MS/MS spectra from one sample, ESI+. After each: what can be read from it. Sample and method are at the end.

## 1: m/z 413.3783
> 69.0703;3357 C5H9+
> 81.0700;3322 C6H9+
> 95.0852;4736 C7H11+
> 133.1014;2693 C10H13+
> 145.1012;2859 C11H13+
> 147.1170;2585 C11H15+
> 159.1169;9525 C12H15+
> 161.1325;4150 C12H17+
> 173.1325;3315 C13H17+
> 199.1482;3669 C15H19+
> 213.1639;2702 C16H21+
> 255.2109;3227 C19H27+ loss of C10H22O
> 395.3666;9999 C29H47+ loss of H2O
> 413.3792;4497 precursor
ID: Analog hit: 7alpha-Hydroxycholesterol | CC(C)CCCC(C)C1CCC2C3C(O)C=C4CC(O)CCC4(C)C3CCC12C | [M+H-H2O]+ | delta +28.0313 | +C2H4. Ion formula C29H49O+. Retention time: 537 s.

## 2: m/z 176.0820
> 82.0527;7870
> 94.0525;1766 C5H6N2+•
> 95.0603;3452 C5H7N2+ loss of C4H3NO
> 108.0681;963
> 120.0556;896 C6H6N3+ loss of C3H4O
> 134.0713;6601 C7H8N3+ loss of C2H2O
> 135.0791;9999 C7H9N3+•
> 135.9263;1420
> 148.0870;1152 C8H10N3+ loss of CO
> 151.9408;2320
> 153.9369;3944
> 161.0820;1595
> 171.9472;1097
> 176.0813;5379 precursor
ID: Composition C9H10N3O+; not identified further. (p = 0.90). Retention time: 538 s.

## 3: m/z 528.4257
> 57.0702;444 C4H9+
> 81.0700;3982 C6H9+
> 93.0702;433 C7H9+
> 101.0598;1030 C5H9O2+
> 109.1014;622 C8H13+
> 129.0545;554 C6H9O3+
> 149.0962;2386 C10H13O+
> 163.1120;2159 C11H15O+
> 167.1068;5507 C10H15O2+
> 191.1069;2629 C12H15O2+
> 209.1174;9999 C12H17O3+
> 227.1286;597 C12H19O4+
> 336.3607;459 C23H46N+ loss of C7H12O6
> 493.3860;3176 C30H53O5+ loss of H2O + NH3
ID: Composition C30H58NO6+; not identified further. (p = 0.98). Retention time: 541 s.

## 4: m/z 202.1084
> 52.9067;485
> 59.0609;584 C2H7N2+ loss of C8H5N3
> 114.9562;948
> 120.0557;2143 C6H6N3+ loss of C4H6N2
> 132.9677;628
> 134.0710;995 C7H8N3+ loss of C3H4N2
> 148.0873;576 C8H10N3+ loss of C2H2N2
> 161.0823;9999 C8H9N4+ loss of C2H3N
> 170.8017;686
> 179.0927;3801
> 202.1122;4738
ID: Composition C10H12N5+; not identified further. (p = 1.00). Retention time: 544 s.

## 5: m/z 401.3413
> 69.0702;1400 C5H9+
> 71.0858;1664 C5H11+
> 81.0700;3630 C6H9+
> 85.1014;1825 C6H13+
> 95.0855;2287 C7H11+
> 107.0857;927 C8H11+
> 109.1011;838 C8H13+
> 121.1012;2320 C9H13+
> 135.1167;6479 C10H15+
> 149.1327;838 C11H17+
> 163.1484;2695 C12H19+
> 177.1636;1900 C13H21+
> 275.2730;5585 C20H35+ loss of C7H10O2
> 401.3422;9999 precursor
ID: Composition C27H45O2+; not identified further. (p = 1.00). Retention time: 545 s.

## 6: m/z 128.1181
> 58.0656;1389 C3H8N+ loss of C3H6N2
> 59.0608;3979 C2H7N2+ loss of C4H7N
> 60.0449;768
> 69.0338;1098
> 70.0654;7524 C4H8N+ loss of C2H6N2
> 85.0069;841
> 85.0397;2800
> 85.0761;5082 C4H9N2+ loss of C2H5N
> 86.0602;1124
> 87.0555;1088
> 87.0917;3759 C4H11N2+ loss of C2H3N
> 88.0757;930
> 111.0917;9999 C6H11N2+ loss of NH3
> 128.1181;1545 precursor
ID: Composition C6H14N3+; not identified further. (p = 1.00). Retention time: 546 s.

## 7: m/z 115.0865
> 55.0548;503 C4H7+ loss of CH4N2O
> 56.0500;3125 C3H6N+ loss of C2H5NO
> 59.0608;5082 C2H7N2+ loss of C3H4O
> 60.0448;1454 C2H6NO+ loss of C3H5N
> 70.0654;1722 C4H8N+ loss of CH3NO
> 72.0811;1892 C4H10N+ loss of HNCO
> 73.0763;9999 C3H9N2+ loss of C2H2O
> 74.0602;2519 C3H8NO+ loss of C2H3N
> 74.0967;465
> 84.0640;651
> 91.0007;422
> 97.0761;597 C5H9N2+ loss of H2O
> 115.0867;1581 precursor
ID: Ion C5H11N2O+, likely [M+H]+ of C5H10N2O; structure open. (p = 0.89). Retention time: 548 s.
Chance of each structure for C5H10N2O [M+H]+: N-(1-aminopropylidene)acetamide, CCC(N)=NC(C)=O, p=0.06; N-ethanimidoyl-N-methylacetamide, CC(=N)N(C)C(C)=O, p=0.05; other, p=0.89

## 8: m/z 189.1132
> 78.9309;244
> 107.0605;1810 C6H7N2+ loss of C4H6N2
> 108.0564;257 C5H6N3+ loss of C5H7N
> 118.9492;334
> 120.9652;965
> 121.9732;1340
> 123.9643;1337
> 137.9684;314
> 147.0669;906 C7H7N4+ loss of C3H6
> 148.0869;3718 C8H10N3+ loss of C2H3N
> 149.0828;450 C7H9N4+ loss of C3H4
> 172.0874;1639 C10H10N3+ loss of NH3
> 173.0823;380 C9H9N4+ loss of CH4
> 189.1142;9999 precursor
ID: Composition C10H13N4+; not identified further. (p = 0.98). Retention time: 557 s.

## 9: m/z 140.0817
> 57.0452;650 C2H5N2+ loss of C4H5NO
> 58.0292;1639 C2H4NO+ loss of C4H6N2
> 59.0608;319
> 71.0606;455 C3H7N2+ loss of C3H3NO
> 74.0967;305
> 98.0713;9999 C4H8N3+ loss of C2H2O
> 99.0553;3989 C4H7N2O+ loss of C2H3N
> 99.0916;442
> 116.9719;1426
> 122.0713;6147 C6H8N3+ loss of H2O
> 140.0818;8339 precursor
ID: Composition C6H10N3O+; not identified further. (p = 0.99). Retention time: 558 s.

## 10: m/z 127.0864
> 58.0656;2385 C3H8N+ loss of C3H3NO
> 59.0608;6074 C2H7N2+ loss of C4H4O
> 68.0498;2417 C4H6N+ loss of C2H5NO
> 69.0339;1532 C4H5O+ loss of C2H6N2
> 70.0654;4465 C4H8N+ loss of C2H3NO
> 81.0450;1424 C4H5N2+ loss of C2H6O
> 85.0398;1743 C3H5N2O+ loss of C3H6
> 85.0761;9999 C4H9N2+ loss of C2H2O
> 86.0601;1676 C4H8NO+ loss of C2H3N
> 97.0760;1550 C5H9N2+ loss of CH2O
> 99.0917;1150 C5H11N2+ loss of CO
> 109.0761;2101 C6H9N2+ loss of H2O
> 111.0917;7280
> 127.0867;6894 precursor
ID: Ion C6H11N2O+, likely [M+H]+ of C6H10N2O; structure open. (p = 0.83). Retention time: 562 s.

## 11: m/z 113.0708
> 54.0343;1188 C3H4N+ loss of C2H5NO
> 71.0606;1254 C3H7N2+ loss of C2H2O
> 83.0605;9999 C4H7N2+ loss of CH2O
> 95.0603;359
> 113.0710;822 precursor
ID: Composition C5H9N2O+; not identified further. (p = 1.00). Retention time: 562 s.
Chance of each structure for C5H8N2O [M+H]+: 2H-pyrimidin-1-ylmethanol, OCN1C=CC=NC1, p=0.17; N#CCCN1COC1 (in silico), p=0.03; other, p=0.80

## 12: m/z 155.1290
> 59.0610;3134 C2H7N2+ loss of C5H8N2
> 71.0607;2873 C3H7N2+ loss of C4H8N2
> 72.0810;3430 C4H10N+ loss of C3H5N3
> 83.0605;5214 C4H7N2+ loss of C3H8N2
> 97.0761;2464 C5H9N2+ loss of C2H6N2
> 109.0759;6161 C6H9N2+ loss of CH6N2
> 110.0714;5502 C5H8N3+ loss of C2H7N
> 112.0872;9999 C5H10N3+ loss of C2H5N
> 113.0708;5307
> 113.1073;4484 C6H13N2+ loss of CH2N2
> 114.0914;2403
> 114.1024;3466 C5H12N3+ loss of C2H3N
> 136.0869;4926
> 155.1283;5795 precursor
ID: Composition C7H15N4+; not identified further. (p = 0.96). Retention time: 566 s.

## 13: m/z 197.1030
> 96.0556;845 C4H6N3+ loss of C4H7NO2
> 97.0649;434 C6H9O+ loss of C2H4N4O
> 107.0855;503
> 110.0713;490 C5H8N3+ loss of C3H5NO2
> 113.0820;8105 C4H9N4+ loss of C4H4O2
> 122.1145;399
> 137.0823;4179 C6H9N4+ loss of C2H4O2
> 138.0660;537 C6H8N3O+ loss of C2H5NO
> 151.0985;391
> 155.0926;9999 C6H11N4O+ loss of C2H2O
> 161.0961;473
> 179.0928;5078 C8H11N4O+ loss of H2O
> 197.1028;3342 precursor
ID: Ion C8H13N4O2+, likely [M+H]+ of C8H12N4O2; structure open. (p = 0.98). Retention time: 568 s.

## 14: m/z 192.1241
> 108.0555;848 C5H6N3+ loss of C4H8N2
> 109.0761;1653 C6H9N2+ loss of C3H5N3
> 110.0713;1428 C5H8N3+ loss of C4H6N2
> 122.0711;1667 C6H8N3+ loss of C3H6N2
> 123.0789;1405 C6H9N3+•
> 124.0869;1445 C6H10N3+ loss of C3H4N2
> 134.0708;1424 C7H8N3+ loss of C2H6N2
> 148.0868;812 C8H10N3+ loss of CH4N2
> 149.0821;9999 C7H9N4+ loss of C2H5N
> 150.0658;778
> 150.1025;2355 C8H12N3+ loss of CH2N2
> 151.0862;1380 C6H9N5+•
> 151.0980;2031 C7H11N4+ loss of C2H3N
> 152.0820;659
ID: Composition C9H14N5+; not identified further. (p = 0.99). Retention time: 569 s.

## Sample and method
Sample origin: Homo sapiens
Instrument: Q Exactive
Material: feces
Method: C18 RP-UHPLC Q Exactive positive
Dose: 1 mg feces
Project: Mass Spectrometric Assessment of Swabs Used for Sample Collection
Tags: Swab, metabolomics, GNPS, feces
